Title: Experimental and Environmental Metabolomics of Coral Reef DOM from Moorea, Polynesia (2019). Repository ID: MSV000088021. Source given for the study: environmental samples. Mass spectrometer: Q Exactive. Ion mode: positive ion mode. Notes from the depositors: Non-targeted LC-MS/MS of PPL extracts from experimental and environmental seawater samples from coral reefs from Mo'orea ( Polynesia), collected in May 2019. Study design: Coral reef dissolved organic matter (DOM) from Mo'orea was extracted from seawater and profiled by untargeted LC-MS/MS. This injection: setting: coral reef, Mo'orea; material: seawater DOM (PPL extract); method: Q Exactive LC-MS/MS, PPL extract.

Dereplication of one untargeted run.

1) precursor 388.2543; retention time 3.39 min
87.0442 : 4 C4H7O2+; 89.0598 : 100 C4H9O2+; 133.0860 : 70 C6H13O3+; 177.1123 : 19 C8H17O4+; 221.1384 : 3; 283.1755 : 4; 327.2013 : 3; 353.1234 : 2; 371.2280 : 26 C16H35O9+ loss of NH3
Which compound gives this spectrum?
Octaethylene glycol, OCCOCCOCCOCCOCCOCCOCCOCCO; C16H34O9, [M+NH4]+. No standard was run. Class: Organooxygen compounds.
Structure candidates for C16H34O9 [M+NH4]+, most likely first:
  0.91 Octaethylene glycol, OCCOCCOCCOCCOCCOCCOCCOCCO
  0.09 other

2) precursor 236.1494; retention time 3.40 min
81.0701 : 4; 85.0650 : 2; 86.0966 : 11 C5H12N+; 87.0999 : 2; 93.0700 : 4; 96.0809 : 3; 97.0649 : 2; 98.0965 : 27 C6H12N+; 100.1123 : 3; 101.0598 : 3; 103.0389 : 2; 111.0442 : 2; 111.0806 : 2; 112.0471 : 3; 114.0918 : 5 C6H12NO+; 116.1071 : 12 C6H14NO+; 123.0805 : 2; 138.1278 : 4; 141.0910 : 6 C8H13O2+ loss of C2H9NO3; 142.1591 : 4; 156.0738 : 4; 156.1385 : 40 C9H18NO+ loss of CH4O4; 174.0840 : 5; 174.1491 : 100 C9H20NO2+ loss of CH2O3; 190.0851 : 3; 190.1222 : 4; 192.1597 : 14 C9H22NO3+ loss of CO2; 194.0813 : 2; 204.1211 : 7; 206.0278 : 2; 218.0795 : 5; 218.1163 : 7; 218.1386 : 8 C10H20NO4+ loss of H2O; 218.1553 : 2; 218.1730 : 8; 236.1489 : 43 precursor
Identity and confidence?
Composition C10H22NO5+; not identified further.

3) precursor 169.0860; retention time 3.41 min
79.0545 : 4 C6H7+ loss of C3H6O3; 81.0701 : 13 C6H9+ loss of C3H4O3; 83.0493 : 3 C5H7O+ loss of C4H6O2; 95.0856 : 7; 99.0442 : 3 C5H7O2+ loss of C4H6O; 99.0805 : 3; 105.0700 : 4 C8H9+ loss of CH2O2 + H2O; 107.0856 : 10 C8H11+ loss of CH2O3; 109.0649 : 100 C7H9O+ loss of C2H4O2; 109.1010 : 2; 111.0441 : 58 C6H7O2+ loss of C3H6O; 111.0803 : 2 C7H11O+ loss of C2H2O2; 123.0805 : 40 C8H11O+ loss of CH2O2; 127.0755 : 8 C7H11O2+ loss of C2H2O; 133.0649 : 3 C9H9O+ loss of 2 H2O; 141.0911 : 10; 151.0755 : 32 C9H11O2+ loss of H2O; 169.0863 : 13 precursor
Identity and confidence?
Level 3: related to the [M+H-H2O]+ ion of 3-hydroxy-4,6-nonadienoic acid, CCC=CC=CC(O)CC(=O)O, with +O (+15.9949 Da). That gives C9H13O3+. The link is tentative.
